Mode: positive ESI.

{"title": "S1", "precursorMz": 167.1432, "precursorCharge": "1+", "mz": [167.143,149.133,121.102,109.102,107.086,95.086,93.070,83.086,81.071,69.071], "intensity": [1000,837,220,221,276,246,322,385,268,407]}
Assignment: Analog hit: 12-Hydroxy lauric acid | O=C(O)CCCCCCCCCCCO | [M+H-2H2O]+ | delta -14.0157 | -CH2. Ion formula C11H19O+. Retention 3.9 min.
Peak assignments: 167.143 precursor; 149.133 C11H17+ (H2O lost); 121.102 C9H13+ (C2H6O lost); 109.102 C8H13+ (C3H6O lost); 107.086 C8H11+ (C3H8O lost); 95.086 C7H11+ (C4H8O lost); 93.070 C7H9+ (C4H10O lost); 83.086 C6H11+ (C5H8O lost); 81.071 C6H9+ (C5H10O lost); 69.071 C5H9+ (C6H10O lost)

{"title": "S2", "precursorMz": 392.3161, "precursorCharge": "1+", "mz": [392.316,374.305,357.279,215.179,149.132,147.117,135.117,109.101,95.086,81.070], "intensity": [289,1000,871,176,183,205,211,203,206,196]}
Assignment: Composition C24H42NO3+; not identified further. Likely class: Steroids and steroid derivatives. Retention 3.9 min.
Peak assignments: 392.316 precursor; 374.305 C24H40NO2+ (H2O lost); 357.279 C24H37O2+ (H2O + NH3 lost); 215.179 C16H23+; 149.132 C11H17+; 147.117 C11H15+; 135.117 C10H15+; 109.101 C8H13+; 95.086 C7H11+; 81.070 C6H9+

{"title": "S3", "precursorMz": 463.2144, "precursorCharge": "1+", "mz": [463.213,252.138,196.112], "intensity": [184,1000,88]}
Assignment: [M+H]+ of C28H31ClN2O2: desmethyl loperamide, CNC(=O)C(CCN1CCC(O)(c2ccc(Cl)cc2)CC1)(c1ccccc1)c1ccccc1. Likely class: Benzene and substituted derivatives. Retention 4.0 min.
Peak assignments: 463.213 precursor; 252.138 C17H18NO+ (*CCC(C(=O)NC)(c1ccccc1)c1ccccc1); 196.112 C14H14N+
Possible structures for C28H31ClN2O2 [M+H]+ (probability): desmethyl loperamide, CNC(=O)C(CCN1CCC(O)(c2ccc(Cl)cc2)CC1)(c1ccccc1)c1ccccc1: 0.98; not listed: 0.02

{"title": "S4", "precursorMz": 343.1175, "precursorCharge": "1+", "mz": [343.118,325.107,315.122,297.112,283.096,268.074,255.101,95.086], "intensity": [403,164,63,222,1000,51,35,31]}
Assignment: Composition C19H19O6+; not identified further. Retention 4.0 min.
Peak assignments: 343.118 precursor; 325.107 C19H17O5+ (H2O lost); 315.122 C18H19O5+ (CO lost); 297.112 C18H17O4+ (CH2O2 lost); 283.096 C17H15O4+ (C2H4O2 lost)

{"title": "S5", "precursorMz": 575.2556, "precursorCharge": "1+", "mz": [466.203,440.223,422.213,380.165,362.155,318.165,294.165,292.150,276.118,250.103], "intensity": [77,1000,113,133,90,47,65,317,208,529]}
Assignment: Level 3: C33H35FN2O6 | [M+H]+ | para-Hydroxyatorvastatin or isomer | CC(C)c1c(C(=O)Nc2ccc(O)cc2)c(-c2ccccc2)c(-c2ccc(F)cc2)n1CCC(O)CC(O)CC(=O)O Ambiguous: ortho-Hydroxyatorvastatin (CC(C)c1c(C(=O)Nc2ccccc2O)c(-c2ccccc2)c(-c2ccc(F)cc2)n1CCC(O)CC(O)CC(=O)O) fits too. Retention 4.1 min.
Peak assignments: 294.165 C20H21FN+; 292.150 C20H19FN+; 276.118 C19H15FN+; 250.103 C17H13FN+

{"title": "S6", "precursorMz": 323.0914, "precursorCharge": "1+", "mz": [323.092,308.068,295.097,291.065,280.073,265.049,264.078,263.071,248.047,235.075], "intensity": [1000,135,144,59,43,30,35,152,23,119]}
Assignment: Composition C19H15O5+; not identified further. Retention 4.1 min.
Peak assignments: 323.092 precursor; 308.068 C18H12O5+•; 295.097 C18H15O4+ (CO lost); 291.065 C18H11O4+ (CH4O lost); 280.073 C17H12O4+•; 265.049 C16H9O4+ (C3H6O lost); 264.078 C17H12O3+•; 263.071 C17H11O3+ (C2H4O2 lost); 235.075 C16H11O2+ (C3H4O3 lost)

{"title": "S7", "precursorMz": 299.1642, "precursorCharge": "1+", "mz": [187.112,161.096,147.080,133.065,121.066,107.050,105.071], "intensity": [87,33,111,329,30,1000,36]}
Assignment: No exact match. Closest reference: Enterodiol, OCC(Cc1cccc(O)c1)C(CO)Cc1cccc(O)c1 ([M+H-H2O]+ 285.1485), shifted by +14.0157 (+CH2). That gives C19H23O3+. Suggests one more CH2 (methylated form or homolog). Treat the relationship as a lead only. Retention 4.3 min.
Peak assignments: 187.112 C13H15O+; 161.096 C11H13O+; 147.080 C10H11O+; 133.065 C9H9O+; 121.066 C8H9O+; 107.050 C7H7O+; 105.071 C8H9+

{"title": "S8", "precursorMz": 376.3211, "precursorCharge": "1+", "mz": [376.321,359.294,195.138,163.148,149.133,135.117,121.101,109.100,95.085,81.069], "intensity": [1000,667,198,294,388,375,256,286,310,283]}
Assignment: Composition C24H42NO2+; not identified further. Likely class: Steroids and steroid derivatives. Retention 4.3 min.
Peak assignments: 376.321 precursor; 359.294 C24H39O2+ (NH3 lost); 195.138 C12H19O2+; 163.148 C12H19+; 149.133 C11H17+; 135.117 C10H15+; 121.101 C9H13+; 81.069 C6H9+

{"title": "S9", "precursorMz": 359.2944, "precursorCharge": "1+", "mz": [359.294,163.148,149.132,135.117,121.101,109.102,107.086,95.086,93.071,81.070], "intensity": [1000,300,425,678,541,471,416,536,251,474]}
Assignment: Composition C24H39O2+; not identified further. Likely class: Steroids and steroid derivatives. Co-elutes with S8, which gives this ion as a fragment: possibly formed in the source. Retention 4.3 min.
Peak assignments: 359.294 precursor; 163.148 C12H19+; 149.132 C11H17+; 135.117 C10H15+; 121.101 C9H13+; 109.102 C8H13+; 107.086 C8H11+; 95.086 C7H11+; 93.071 C7H9+; 81.070 C6H9+

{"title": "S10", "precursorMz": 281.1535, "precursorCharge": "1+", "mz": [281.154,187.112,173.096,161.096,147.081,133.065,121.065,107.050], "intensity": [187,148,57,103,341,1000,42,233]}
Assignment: Composition C19H21O2+; not identified further. Retention 4.3 min.
Peak assignments: 281.154 precursor; 187.112 C13H15O+ (C6H6O lost); 173.096 C12H13O+; 161.096 C11H13O+; 147.081 C10H11O+; 133.065 C9H9O+; 121.065 C8H9O+; 107.050 C7H7O+

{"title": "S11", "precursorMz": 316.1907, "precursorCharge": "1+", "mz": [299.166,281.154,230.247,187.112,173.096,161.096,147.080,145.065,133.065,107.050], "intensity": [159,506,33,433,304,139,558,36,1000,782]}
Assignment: Ion C19H26NO3+, likely [M+NH4]+ of C19H22O3; structure open. Retention 4.3 min.
Peak assignments: 281.154 C19H21O2+ (H2O + NH3 lost); 187.112 C13H15O+; 173.096 C12H13O+; 161.096 C11H13O+; 147.080 C10H11O+; 133.065 C9H9O+; 107.050 C7H7O+
Possible structures for C19H22O3 [M+NH4]+ (probability): 1,7-bis(3-hydroxyphenyl)heptan-3-one, O=C(CCCCc1cccc(O)c1)CCc1cccc(O)c1: 0.26; 1,7-bis(3-hydroxyphenyl)heptan-4-one, O=C(CCCc1cccc(O)c1)CCCc1cccc(O)c1: 0.04; not listed: 0.70

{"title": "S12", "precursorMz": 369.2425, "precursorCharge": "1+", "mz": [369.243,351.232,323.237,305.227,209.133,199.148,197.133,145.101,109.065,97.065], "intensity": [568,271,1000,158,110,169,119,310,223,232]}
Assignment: Composition C24H33O3+; not identified further. Likely class: Steroids and steroid derivatives. Retention 4.4 min.
Peak assignments: 369.243 precursor; 351.232 C24H31O2+ (H2O lost); 323.237 C23H31O+ (CH2O2 lost); 305.227 C23H29+ (CH2O2 + H2O lost); 209.133 C16H17+; 199.148 C15H19+; 197.133 C15H17+; 145.101 C11H13+; 109.065 C7H9O+; 97.065 C6H9O+

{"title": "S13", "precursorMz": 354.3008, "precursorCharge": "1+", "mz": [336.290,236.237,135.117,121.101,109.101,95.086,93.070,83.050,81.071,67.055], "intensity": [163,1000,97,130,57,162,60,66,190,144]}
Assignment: Ion C21H40NO3+, likely [M+H]+ of C21H39NO3; structure open. Retention 4.4 min.
Peak assignments: 336.290 C21H38NO2+ (H2O lost); 236.237 C16H30N+; 135.117 C10H15+; 121.101 C9H13+; 109.101 C8H13+; 95.086 C7H11+; 93.070 C7H9+; 83.050 C5H7O+; 81.071 C6H9+; 67.055 C5H7+

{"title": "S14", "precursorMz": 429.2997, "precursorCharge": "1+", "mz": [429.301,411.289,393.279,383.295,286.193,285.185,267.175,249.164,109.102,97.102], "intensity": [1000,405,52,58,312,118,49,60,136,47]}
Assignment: Composition C27H41O4+; not identified further. Retention 4.5 min.
Peak assignments: 429.301 precursor; 411.289 C27H39O3+ (H2O lost); 393.279 C27H37O2+ (2 H2O lost); 383.295 C26H39O2+ (CH2O2 lost); 286.193 C19H26O2+•; 285.185 C19H25O2+; 267.175 C19H23O+; 109.102 C8H13+; 97.102 C7H13+

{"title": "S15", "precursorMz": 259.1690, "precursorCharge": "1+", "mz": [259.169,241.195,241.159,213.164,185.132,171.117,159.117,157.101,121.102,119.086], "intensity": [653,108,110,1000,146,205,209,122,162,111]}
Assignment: Composition C17H23O2+; not identified further. Retention 4.5 min.
Peak assignments: 259.169 precursor; 241.159 C17H21O+ (H2O lost); 213.164 C16H21+ (CH2O2 lost); 185.132 C14H17+ (C3H6O2 lost); 171.117 C13H15+ (C4H8O2 lost); 159.117 C12H15+; 157.101 C12H13+; 121.102 C9H13+; 119.086 C9H11+

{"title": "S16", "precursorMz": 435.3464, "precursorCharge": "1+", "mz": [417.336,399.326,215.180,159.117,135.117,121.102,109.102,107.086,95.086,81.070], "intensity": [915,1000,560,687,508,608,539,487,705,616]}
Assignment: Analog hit: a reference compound | CC(C)CCCC(C)C1CCC2C3CC4OC45CC(O)CCC5(C)C3CCC12C | [M+H]+ | delta +31.9898 | +O2. That gives C27H46O4 ([M+H]+). The formula is firmer than the structure. Retention 4.5 min.
Peak assignments: 417.336 C27H45O3+ (H2O lost); 399.326 C27H43O2+ (2 H2O lost); 215.180 C16H23+; 159.117 C12H15+; 135.117 C10H15+; 121.102 C9H13+; 109.102 C8H13+; 107.086 C8H11+; 95.086 C7H11+; 81.070 C6H9+

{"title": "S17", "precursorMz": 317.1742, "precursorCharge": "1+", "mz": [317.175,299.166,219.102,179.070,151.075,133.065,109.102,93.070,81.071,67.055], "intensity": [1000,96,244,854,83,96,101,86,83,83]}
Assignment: Composition C19H25O4+; not identified further. Retention 4.5 min.
Peak assignments: 317.175 precursor; 219.102 C13H15O3+ (C6H10O lost); 179.070 C10H11O3+; 151.075 C9H11O2+; 133.065 C9H9O+; 109.102 C8H13+; 93.070 C7H9+; 81.071 C6H9+; 67.055 C5H7+

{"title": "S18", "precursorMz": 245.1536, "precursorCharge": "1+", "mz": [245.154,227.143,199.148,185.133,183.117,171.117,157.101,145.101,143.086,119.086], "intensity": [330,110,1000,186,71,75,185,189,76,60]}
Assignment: Ion C16H21O2+, likely [M+H]+ of C16H20O2; structure open. Retention 4.6 min.
Peak assignments: 245.154 precursor; 227.143 C16H19O+ (H2O lost); 199.148 C15H19+ (CH2O2 lost); 185.133 C14H17+ (C2H4O2 lost); 183.117 C14H15+ (C2H6O2 lost); 171.117 C13H15+ (C3H6O2 lost); 157.101 C12H13+ (C4H8O2 lost); 145.101 C11H13+; 143.086 C11H11+; 119.086 C9H11+
Possible structures for C16H20O2 [M+H]+ (probability): Fenestrel, CCC1C(c2ccccc2)=CCC(C(=O)O)C1C: 0.21; not listed: 0.79

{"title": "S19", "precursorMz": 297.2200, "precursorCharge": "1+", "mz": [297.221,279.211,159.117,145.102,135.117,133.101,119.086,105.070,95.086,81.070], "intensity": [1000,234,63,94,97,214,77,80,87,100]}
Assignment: Tentative composition C21H29O+. Retention 4.6 min.
Peak assignments: 297.221 precursor; 279.211 C21H27+ (H2O lost); 159.117 C12H15+; 145.102 C11H13+; 135.117 C10H15+; 133.101 C10H13+; 119.086 C9H11+; 105.070 C8H9+; 95.086 C7H11+; 81.070 C6H9+
Possible structures for C21H28O [M+H]+ (probability): C#CC1(O)CCC2C3CC=C4C=CCCC4C3CCC21CC: 0.11; not listed: 0.89

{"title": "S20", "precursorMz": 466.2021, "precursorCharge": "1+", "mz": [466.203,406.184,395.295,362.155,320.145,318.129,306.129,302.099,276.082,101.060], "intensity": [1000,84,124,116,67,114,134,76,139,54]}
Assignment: Ion C27H29FNO5+, likely [M+H]+ of C27H28FNO5; structure open. Retention 4.6 min.
Peak assignments: 466.203 precursor; 406.184 C25H25FNO3+ (C2H4O2 lost); 320.145 C21H19FNO+; 306.129 C20H17FNO+; 302.099 C20H13FNO+; 276.082 C18H11FNO+; 101.060 C5H9O2+
Possible structures (probability): CC(C)c1c(C(=O)O)c(-c2ccccc2)c(-c2ccc(F)cc2)n1CCC1CC(O)CC(=O)O1 as [M+H]+: 0.08; CC(C)n1c(CCC2CC(O)CC(=O)O2)c(-c2ccc(F)cc2)c(-c2ccccc2)c1C(=O)O as [M+H]+: 0.07; CC(C)c1c2c(c(-c3ccc(F)cc3)n1CCC(O)CC(O)CC(=O)O)-c1ccccc1C2=O as [M+H]+ (in silico): 0.07; CC(C)c1c(C(=O)O)c(-c2ccccc2)c(-c2ccc(F)cc2)n1CCC(O)CC(O)CC(=O)O as [M+H-H2O]+: 0.04; not listed: 0.74

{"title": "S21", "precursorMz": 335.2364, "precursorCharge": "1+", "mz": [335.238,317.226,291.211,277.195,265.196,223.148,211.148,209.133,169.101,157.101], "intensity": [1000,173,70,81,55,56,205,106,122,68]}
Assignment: Composition C24H31O+; not identified further. Possibly formed in the source. Retention 4.7 min.
Peak assignments: 335.238 precursor; 317.226 C24H29+ (H2O lost); 291.211 C22H27+ (C2H4O lost); 277.195 C21H25+ (C3H6O lost); 265.196 C20H25+ (C4H6O lost); 223.148 C17H19+; 211.148 C16H19+; 209.133 C16H17+; 169.101 C13H13+; 157.101 C12H13+

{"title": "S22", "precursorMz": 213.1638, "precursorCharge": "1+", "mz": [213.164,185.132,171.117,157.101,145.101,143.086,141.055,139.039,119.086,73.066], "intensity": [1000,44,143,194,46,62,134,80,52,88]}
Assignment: Composition C16H21+; not identified further. Retention 4.7 min.
Peak assignments: 213.164 precursor; 185.132 C14H17+ (C2H4 lost); 171.117 C13H15+ (C3H6 lost); 157.101 C12H13+ (C4H8 lost); 145.101 C11H13+ (C5H8 lost); 143.086 C11H11+ (C5H10 lost); 119.086 C9H11+ (C7H10 lost)

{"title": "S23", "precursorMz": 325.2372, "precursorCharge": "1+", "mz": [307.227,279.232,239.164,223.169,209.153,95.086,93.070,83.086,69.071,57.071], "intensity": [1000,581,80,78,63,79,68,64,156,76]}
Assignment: Ion C19H33O4+, likely [M+H]+ of C19H32O4; structure open. Retention 5.0 min.
Peak assignments: 307.227 C19H31O3+ (H2O lost); 279.232 C18H31O2+ (CH2O2 lost); 239.164 C14H23O3+ (C5H10O lost); 209.153 C13H21O2+; 95.086 C7H11+; 93.070 C7H9+; 83.086 C6H11+; 69.071 C5H9+; 57.071 C4H9+

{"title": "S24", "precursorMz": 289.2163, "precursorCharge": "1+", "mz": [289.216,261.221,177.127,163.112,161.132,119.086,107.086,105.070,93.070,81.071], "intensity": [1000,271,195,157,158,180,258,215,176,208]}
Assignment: Composition C19H29O2+; not identified further. Retention 5.2 min.
Peak assignments: 289.216 precursor; 261.221 C18H29O+ (CO lost); 177.127 C12H17O+; 163.112 C11H15O+; 161.132 C12H17+; 119.086 C9H11+; 107.086 C8H11+; 105.070 C8H9+; 93.070 C7H9+; 81.071 C6H9+

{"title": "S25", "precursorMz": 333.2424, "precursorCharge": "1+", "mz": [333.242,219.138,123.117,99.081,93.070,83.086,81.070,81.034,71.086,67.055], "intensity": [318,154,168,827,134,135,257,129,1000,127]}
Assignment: Composition C21H33O3+; not identified further. Retention 5.2 min.
Peak assignments: 333.242 precursor; 219.138 C14H19O2+; 123.117 C9H15+; 99.081 C6H11O+; 93.070 C7H9+; 83.086 C6H11+; 81.070 C6H9+; 81.034 C5H5O+; 71.086 C5H11+; 67.055 C5H7+

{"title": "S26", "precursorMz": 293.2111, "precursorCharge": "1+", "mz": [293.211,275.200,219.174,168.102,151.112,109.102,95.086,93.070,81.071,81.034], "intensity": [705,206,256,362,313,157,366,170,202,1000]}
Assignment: Composition C18H29O3+; not identified further. Retention 5.2 min.
Peak assignments: 293.211 precursor; 275.200 C18H27O2+ (H2O lost); 219.174 C15H23O+ (C3H6O2 lost); 151.112 C10H15O+; 109.102 C8H13+; 95.086 C7H11+; 93.070 C7H9+; 81.071 C6H9+; 81.034 C5H5O+

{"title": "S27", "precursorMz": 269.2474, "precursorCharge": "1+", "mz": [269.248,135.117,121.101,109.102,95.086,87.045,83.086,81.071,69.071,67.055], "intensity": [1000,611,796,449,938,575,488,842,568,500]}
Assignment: Composition C17H33O2+; not identified further. Retention 5.2 min.
Peak assignments: 269.248 precursor; 135.117 C10H15+; 121.101 C9H13+; 109.102 C8H13+; 95.086 C7H11+; 87.045 C4H7O2+; 83.086 C6H11+; 81.071 C6H9+; 69.071 C5H9+; 67.055 C5H7+

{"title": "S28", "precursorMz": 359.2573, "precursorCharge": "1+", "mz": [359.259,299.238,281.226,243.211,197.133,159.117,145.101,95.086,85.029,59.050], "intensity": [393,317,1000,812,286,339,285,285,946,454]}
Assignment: Composition C23H35O3+; not identified further. Retention 5.2 min.
Peak assignments: 359.259 precursor; 299.238 C21H31O+ (C2H4O2 lost); 281.226 C21H29+ (C2H6O3 lost); 243.211 C18H27+; 197.133 C15H17+; 159.117 C12H15+; 145.101 C11H13+; 95.086 C7H11+; 85.029 C4H5O2+; 59.050 C3H7O+

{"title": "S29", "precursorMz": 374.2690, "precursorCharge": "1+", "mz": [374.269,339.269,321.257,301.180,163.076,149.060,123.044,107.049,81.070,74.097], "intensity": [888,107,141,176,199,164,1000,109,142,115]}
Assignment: Ion C23H36NO3+, likely [M+H]+ of C23H35NO3; structure open. Likely class: Phenols. Retention 5.2 min.
Peak assignments: 374.269 precursor; 301.180 C19H25O3+ (C4H11N lost); 163.076 C10H11O2+; 149.060 C9H9O2+; 123.044 C7H7O2+; 107.049 C7H7O+; 81.070 C6H9+; 74.097 C4H12N+
Possible structures for C23H35NO3 [M+H]+ (probability): CC(C)CNC(=O)C=CC=CCCCCCCCCc1ccc(O)c(O)c1 (in silico): 0.20; not listed: 0.80

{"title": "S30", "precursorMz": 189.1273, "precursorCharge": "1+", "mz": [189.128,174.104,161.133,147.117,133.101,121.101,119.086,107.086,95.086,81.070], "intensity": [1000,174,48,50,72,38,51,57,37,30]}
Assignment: Composition C13H17O+; not identified further. Retention 5.3 min.
Peak assignments: 189.128 precursor; 174.104 C12H14O+•; 161.133 C12H17+ (CO lost); 147.117 C11H15+ (C2H2O lost); 133.101 C10H13+ (C3H4O lost); 121.101 C9H13+ (C4H4O lost); 119.086 C9H11+ (C4H6O lost); 107.086 C8H11+ (C5H6O lost); 95.086 C7H11+ (C6H6O lost); 81.070 C6H9+

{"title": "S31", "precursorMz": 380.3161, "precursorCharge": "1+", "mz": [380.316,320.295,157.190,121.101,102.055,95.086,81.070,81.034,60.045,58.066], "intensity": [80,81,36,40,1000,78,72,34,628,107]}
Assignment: Composition C23H42NO3+; not identified further. Retention 5.3 min.
Peak assignments: 380.316 precursor; 320.295 C21H38NO+ (C2H4O2 lost); 121.101 C9H13+; 102.055 C4H8NO2+; 95.086 C7H11+; 81.070 C6H9+; 60.045 C2H6NO+; 58.066 C3H8N+

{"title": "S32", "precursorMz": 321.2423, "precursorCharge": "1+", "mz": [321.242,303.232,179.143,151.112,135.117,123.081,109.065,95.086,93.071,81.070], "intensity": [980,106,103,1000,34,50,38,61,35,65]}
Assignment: Composition C20H33O3+; not identified further. Retention 5.3 min.
Peak assignments: 321.242 precursor; 303.232 C20H31O2+ (H2O lost); 179.143 C12H19O+; 151.112 C10H15O+; 123.081 C8H11O+; 95.086 C7H11+; 81.070 C6H9+

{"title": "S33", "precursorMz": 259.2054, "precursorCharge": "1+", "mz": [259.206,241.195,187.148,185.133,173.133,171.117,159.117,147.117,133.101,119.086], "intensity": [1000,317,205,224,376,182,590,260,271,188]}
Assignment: Composition C18H27O+; not identified further. Retention 5.4 min.
Peak assignments: 259.206 precursor; 241.195 C18H25+ (H2O lost); 187.148 C14H19+ (C4H8O lost); 185.133 C14H17+ (C4H10O lost); 173.133 C13H17+ (C5H10O lost); 171.117 C13H15+ (C5H12O lost); 159.117 C12H15+; 147.117 C11H15+; 133.101 C10H13+; 119.086 C9H11+

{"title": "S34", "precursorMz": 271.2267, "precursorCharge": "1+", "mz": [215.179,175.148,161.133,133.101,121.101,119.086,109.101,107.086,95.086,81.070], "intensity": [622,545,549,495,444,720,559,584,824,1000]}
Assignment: Composition C16H31O3+; not identified further. Retention 5.4 min.
Peak assignments: 175.148 C13H19+ (C3H12O3 lost); 133.101 C10H13+; 121.101 C9H13+; 119.086 C9H11+; 109.101 C8H13+; 107.086 C8H11+; 95.086 C7H11+; 81.070 C6H9+

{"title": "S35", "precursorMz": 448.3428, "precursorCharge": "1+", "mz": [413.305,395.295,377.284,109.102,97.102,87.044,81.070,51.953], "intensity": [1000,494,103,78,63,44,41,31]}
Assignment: Composition C27H46NO4+; not identified further. Likely class: Steroids and steroid derivatives. Retention 5.5 min.
Peak assignments: 413.305 C27H41O3+ (H2O + NH3 lost); 395.295 C27H39O2+ (2 H2O + NH3 lost); 377.284 C27H37O+ (H9NO3 lost); 109.102 C8H13+; 97.102 C7H13+; 87.044 C4H7O2+; 81.070 C6H9+

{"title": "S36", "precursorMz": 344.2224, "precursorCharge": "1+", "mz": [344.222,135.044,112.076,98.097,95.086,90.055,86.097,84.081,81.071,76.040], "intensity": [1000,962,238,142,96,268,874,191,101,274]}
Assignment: Ion C21H30NO3+, likely [M+H]+ of C21H29NO3; structure open. Likely class: Benzodioxoles. Retention 5.6 min.
Peak assignments: 344.222 precursor; 135.044 C8H7O2+; 112.076 C6H10NO+; 98.097 C6H12N+; 95.086 C7H11+; 90.055 C3H8NO2+; 86.097 C5H12N+; 84.081 C5H10N+; 81.071 C6H9+; 76.040 C2H6NO2+
Possible structures for C21H29NO3 [M+H]+ (probability): Piperolein B, O=C(CCCCCCC=Cc1ccc2c(c1)OCO2)N1CCCCC1: 0.30; CC(CCCCC=Cc1ccc2c(c1)OCO2)C(=O)N1CCCCC1 (in silico): 0.03; not listed: 0.67

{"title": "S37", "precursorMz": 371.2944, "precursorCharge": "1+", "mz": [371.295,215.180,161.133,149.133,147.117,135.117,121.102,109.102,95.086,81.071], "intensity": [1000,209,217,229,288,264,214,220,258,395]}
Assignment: Composition C25H39O2+; not identified further. Likely class: Steroids and steroid derivatives. Retention 5.6 min.
Peak assignments: 371.295 precursor; 215.180 C16H23+; 161.133 C12H17+; 149.133 C11H17+; 147.117 C11H15+; 135.117 C10H15+; 121.102 C9H13+; 109.102 C8H13+; 95.086 C7H11+; 81.071 C6H9+

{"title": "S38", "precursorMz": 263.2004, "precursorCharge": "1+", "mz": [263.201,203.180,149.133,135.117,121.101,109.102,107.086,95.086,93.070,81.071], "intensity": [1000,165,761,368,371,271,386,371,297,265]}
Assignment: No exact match. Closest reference: 4-hydroxy-6-[2-(2-methyl-1,2,4a,5,6,7,8,8a-octahydronaphthalen-1-yl)ethyl]oxan-2-one, CC1C=CC2CCCCC2C1CCC1CC(O)CC(=O)O1 ([M+H-H2O]+ 275.2006), shifted by -12.0000 (-C). That gives C17H27O2+. The formula is firmer than the structure. Retention 5.6 min.
Peak assignments: 263.201 precursor; 203.180 C15H23+ (C2H4O2 lost); 149.133 C11H17+; 135.117 C10H15+; 121.101 C9H13+; 109.102 C8H13+; 107.086 C8H11+; 95.086 C7H11+; 93.070 C7H9+; 81.071 C6H9+

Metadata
Sample origin: Homo sapiens
MS platform: Q Exactive
Sample: method: C18 reverse phase, ESI positive, Q Exactive; clinical group: rheumatoid arthritis; treatment: anti-inflammatory diet; time: visit T2; extract: methanol-water (1:1); material: feces
Title: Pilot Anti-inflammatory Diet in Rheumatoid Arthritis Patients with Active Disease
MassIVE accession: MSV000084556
